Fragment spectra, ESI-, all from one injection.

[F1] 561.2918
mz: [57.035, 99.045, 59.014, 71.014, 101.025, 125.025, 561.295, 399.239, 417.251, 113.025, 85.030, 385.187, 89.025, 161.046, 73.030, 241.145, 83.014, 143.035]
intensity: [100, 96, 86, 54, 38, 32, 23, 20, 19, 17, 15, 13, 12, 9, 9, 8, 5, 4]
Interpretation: Composition C27H45O12-; not identified further. Energy setting: 27.5.

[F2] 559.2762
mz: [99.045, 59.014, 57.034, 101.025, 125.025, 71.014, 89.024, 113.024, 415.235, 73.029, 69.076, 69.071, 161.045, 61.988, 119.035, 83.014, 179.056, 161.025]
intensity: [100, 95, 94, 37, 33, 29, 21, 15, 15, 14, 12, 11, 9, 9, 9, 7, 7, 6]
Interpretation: Composition C27H43O12-; not identified further. Energy setting: 27.5.

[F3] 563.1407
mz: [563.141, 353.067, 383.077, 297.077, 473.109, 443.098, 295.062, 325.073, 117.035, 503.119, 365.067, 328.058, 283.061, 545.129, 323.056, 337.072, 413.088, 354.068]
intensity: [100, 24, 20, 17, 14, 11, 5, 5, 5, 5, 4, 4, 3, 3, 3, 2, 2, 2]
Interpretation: Composition C26H27O14-; not identified further. Likely class: Flavonoids. Energy setting: 27.5.

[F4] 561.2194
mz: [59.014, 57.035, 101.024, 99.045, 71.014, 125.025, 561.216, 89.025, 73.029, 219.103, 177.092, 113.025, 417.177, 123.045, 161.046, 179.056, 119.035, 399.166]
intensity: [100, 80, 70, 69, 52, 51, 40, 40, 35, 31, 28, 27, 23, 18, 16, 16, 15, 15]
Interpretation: Likely formula C25H38O14 ([M-H]-, ion C25H37O14-). Energy setting: 27.5.

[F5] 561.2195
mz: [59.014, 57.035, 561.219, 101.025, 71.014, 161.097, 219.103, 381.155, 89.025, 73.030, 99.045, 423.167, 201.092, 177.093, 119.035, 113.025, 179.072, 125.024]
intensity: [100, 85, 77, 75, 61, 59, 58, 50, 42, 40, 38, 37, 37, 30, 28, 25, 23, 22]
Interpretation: Likely formula C25H38O14 ([M-H]-, ion C25H37O14-). Energy setting: 27.5.

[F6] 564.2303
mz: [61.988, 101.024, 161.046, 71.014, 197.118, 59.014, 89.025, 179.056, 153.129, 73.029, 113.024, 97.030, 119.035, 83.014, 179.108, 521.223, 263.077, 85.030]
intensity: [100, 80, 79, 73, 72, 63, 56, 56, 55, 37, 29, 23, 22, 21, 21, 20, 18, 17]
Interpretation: Level 4: C24H38NO14-. Energy setting: 27.5.

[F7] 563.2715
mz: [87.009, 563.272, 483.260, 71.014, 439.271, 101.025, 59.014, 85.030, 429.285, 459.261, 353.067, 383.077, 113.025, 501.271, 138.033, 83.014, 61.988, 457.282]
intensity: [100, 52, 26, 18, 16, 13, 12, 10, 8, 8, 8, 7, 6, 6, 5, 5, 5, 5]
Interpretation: Likely formula C26H44O13 ([M-H]-, ion C26H43O13-). Energy setting: 27.5.

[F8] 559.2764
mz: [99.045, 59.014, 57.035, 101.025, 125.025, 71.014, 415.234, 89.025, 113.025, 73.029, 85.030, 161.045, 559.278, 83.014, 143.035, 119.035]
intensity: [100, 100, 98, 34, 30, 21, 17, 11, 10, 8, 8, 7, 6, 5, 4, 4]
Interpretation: Composition C27H43O12-; not identified further. Energy setting: 27.5.

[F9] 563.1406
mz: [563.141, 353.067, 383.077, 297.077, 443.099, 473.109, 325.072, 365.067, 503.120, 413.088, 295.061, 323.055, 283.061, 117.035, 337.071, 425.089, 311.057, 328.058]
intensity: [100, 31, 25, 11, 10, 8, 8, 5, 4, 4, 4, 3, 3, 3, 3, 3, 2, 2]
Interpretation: Composition C26H27O14-; not identified further. Energy setting: 27.5.

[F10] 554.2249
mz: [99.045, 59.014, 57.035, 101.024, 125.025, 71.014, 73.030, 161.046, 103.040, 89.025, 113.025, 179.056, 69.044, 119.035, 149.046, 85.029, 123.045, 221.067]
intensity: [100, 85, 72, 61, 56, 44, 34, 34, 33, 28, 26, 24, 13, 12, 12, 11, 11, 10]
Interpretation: Composition C26H36NO12-; not identified further. Energy setting: 27.5.

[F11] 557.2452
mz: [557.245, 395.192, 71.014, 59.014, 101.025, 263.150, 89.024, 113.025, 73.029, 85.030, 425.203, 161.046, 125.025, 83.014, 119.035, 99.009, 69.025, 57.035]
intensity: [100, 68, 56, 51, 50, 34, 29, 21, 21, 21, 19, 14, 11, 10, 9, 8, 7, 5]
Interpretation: Composition C23H41O15-; not identified further. Energy setting: 27.5.

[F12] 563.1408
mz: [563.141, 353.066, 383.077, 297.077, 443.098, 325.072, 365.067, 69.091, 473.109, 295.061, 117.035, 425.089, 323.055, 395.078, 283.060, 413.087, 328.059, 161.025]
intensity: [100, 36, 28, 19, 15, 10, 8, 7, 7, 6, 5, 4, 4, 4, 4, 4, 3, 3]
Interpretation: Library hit: Isoschaftoside; C26H28O14; [M-H]-; O=c1cc(-c2ccc(O)cc2)oc2c(C3OC(CO)C(O)C(O)C3O)c(O)c(C3OCC(O)C(O)C3O)c(O)c12. The isomer Schaftoside (O=c1cc(-c2ccc(O)cc2)oc2c(C3OCC(O)C(O)C3O)c(O)c(C3OC(CO)C(O)C(O)C3O)c(O)c12) fits about as well. Energy setting: 27.5.

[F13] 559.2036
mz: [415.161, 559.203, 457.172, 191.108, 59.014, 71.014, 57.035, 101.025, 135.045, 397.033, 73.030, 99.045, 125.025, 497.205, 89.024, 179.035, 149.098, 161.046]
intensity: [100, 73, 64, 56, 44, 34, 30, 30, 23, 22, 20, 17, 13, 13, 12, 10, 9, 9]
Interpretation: Composition C25H35O14-; not identified further. Energy setting: 27.5.

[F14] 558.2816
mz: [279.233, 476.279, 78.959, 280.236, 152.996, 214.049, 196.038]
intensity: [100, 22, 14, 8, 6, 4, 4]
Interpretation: Unknown. Energy setting: 27.5.

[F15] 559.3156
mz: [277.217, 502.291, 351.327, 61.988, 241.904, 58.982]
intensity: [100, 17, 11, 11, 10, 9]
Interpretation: Unknown. Energy setting: 27.5.

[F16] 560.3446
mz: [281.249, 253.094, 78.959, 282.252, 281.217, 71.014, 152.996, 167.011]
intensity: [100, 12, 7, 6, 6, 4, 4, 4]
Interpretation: No annotation. Energy setting: 27.5.

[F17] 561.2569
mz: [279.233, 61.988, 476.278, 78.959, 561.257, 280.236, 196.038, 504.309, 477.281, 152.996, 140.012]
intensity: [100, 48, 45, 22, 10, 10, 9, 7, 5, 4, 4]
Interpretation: No confident match or formula. Energy setting: 27.5.

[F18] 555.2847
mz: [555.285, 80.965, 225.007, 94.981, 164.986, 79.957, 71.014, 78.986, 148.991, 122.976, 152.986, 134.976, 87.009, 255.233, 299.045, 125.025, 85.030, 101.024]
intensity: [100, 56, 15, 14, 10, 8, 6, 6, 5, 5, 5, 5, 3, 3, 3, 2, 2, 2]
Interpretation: Composition C25H47O11S-; not identified further. Likely class: Glycerolipids. Energy setting: 27.5.

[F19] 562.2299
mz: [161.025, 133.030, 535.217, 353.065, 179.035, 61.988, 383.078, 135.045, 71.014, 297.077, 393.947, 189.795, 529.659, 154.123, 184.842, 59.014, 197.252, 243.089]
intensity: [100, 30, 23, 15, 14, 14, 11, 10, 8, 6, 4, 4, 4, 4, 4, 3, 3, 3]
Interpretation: Not annotated. Energy setting: 27.5.

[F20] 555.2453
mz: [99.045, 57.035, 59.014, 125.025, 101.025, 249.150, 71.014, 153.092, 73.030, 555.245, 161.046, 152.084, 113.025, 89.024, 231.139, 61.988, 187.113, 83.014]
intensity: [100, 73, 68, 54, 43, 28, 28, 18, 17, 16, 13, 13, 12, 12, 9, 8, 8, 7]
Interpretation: Composition C27H39O12-; not identified further. Energy setting: 27.5.

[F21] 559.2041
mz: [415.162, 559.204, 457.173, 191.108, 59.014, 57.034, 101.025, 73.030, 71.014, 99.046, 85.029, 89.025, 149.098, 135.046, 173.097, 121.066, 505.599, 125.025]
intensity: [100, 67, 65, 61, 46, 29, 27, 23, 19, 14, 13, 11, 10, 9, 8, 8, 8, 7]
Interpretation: Composition C25H35O14-; not identified further. Energy setting: 27.5.

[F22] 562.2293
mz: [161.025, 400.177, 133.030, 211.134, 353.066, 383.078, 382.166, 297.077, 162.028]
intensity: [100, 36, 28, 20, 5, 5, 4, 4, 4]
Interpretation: Not annotated. Energy setting: 27.5.

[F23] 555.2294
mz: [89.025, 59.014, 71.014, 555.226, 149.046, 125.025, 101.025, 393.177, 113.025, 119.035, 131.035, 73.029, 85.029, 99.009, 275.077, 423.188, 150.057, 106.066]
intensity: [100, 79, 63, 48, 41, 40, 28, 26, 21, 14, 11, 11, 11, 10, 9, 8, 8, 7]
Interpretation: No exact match. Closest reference: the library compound, CC12CCC(C(OC3OC(COC4OCC(O)(CO)C4O)C(O)C(O)C3O)C1)C(C)(C)O2 ([M+HCOO]- 509.2240), shifted by +46.0055 (+CH2O2). Likely C22H38O13, observed as [M+HCOO]-. The formula is firmer than the structure. Energy setting: 27.5.

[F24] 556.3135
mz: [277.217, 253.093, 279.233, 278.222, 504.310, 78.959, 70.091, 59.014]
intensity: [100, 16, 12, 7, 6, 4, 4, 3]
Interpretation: Not annotated. Energy setting: 27.5.

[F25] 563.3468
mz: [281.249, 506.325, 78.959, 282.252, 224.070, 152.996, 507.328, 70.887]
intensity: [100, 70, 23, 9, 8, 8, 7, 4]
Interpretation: Likely formula C27H53N2O8P ([M-H]-, ion C27H52N2O8P-). Likely class: Glycerophospholipids. Energy setting: 27.5.
Ranked candidates for C27H53N2O8P [M-H]-: CCCCCCCCC=CCCCCCCCC(=O)OCC(COP(=O)(O)OCCN(C)C)OC(=O)NC (in silico) 0.13; none of these 0.87

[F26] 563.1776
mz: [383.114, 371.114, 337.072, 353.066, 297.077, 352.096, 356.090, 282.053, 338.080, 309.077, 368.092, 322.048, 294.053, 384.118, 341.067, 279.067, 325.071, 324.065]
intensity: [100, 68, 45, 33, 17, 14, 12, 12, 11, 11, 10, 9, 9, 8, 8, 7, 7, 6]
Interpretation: Likely formula C27H32O13 ([M-H]-, ion C27H31O13-). Energy setting: 27.5.

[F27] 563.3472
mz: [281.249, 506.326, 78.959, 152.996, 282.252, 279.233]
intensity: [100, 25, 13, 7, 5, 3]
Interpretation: Likely formula C27H53N2O8P ([M-H]-, ion C27H52N2O8P-). Likely class: Glycerophospholipids. Energy setting: 27.5.
Ranked candidates for C27H53N2O8P [M-H]-: CCCCCCCCC=CCCCCCCCC(=O)OCC(COP(=O)(O)OCCN(C)C)OC(=O)NC (in silico) 0.13; none of these 0.87

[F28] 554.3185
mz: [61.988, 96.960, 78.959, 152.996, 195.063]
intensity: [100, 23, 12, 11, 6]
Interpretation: Not annotated. Energy setting: 27.5.

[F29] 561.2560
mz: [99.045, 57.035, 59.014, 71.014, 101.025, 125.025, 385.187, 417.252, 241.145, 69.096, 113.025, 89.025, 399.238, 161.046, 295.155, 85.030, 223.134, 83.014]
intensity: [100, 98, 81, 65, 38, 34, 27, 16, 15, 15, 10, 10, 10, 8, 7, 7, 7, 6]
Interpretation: Composition C26H41O13-; not identified further. Energy setting: 27.5.
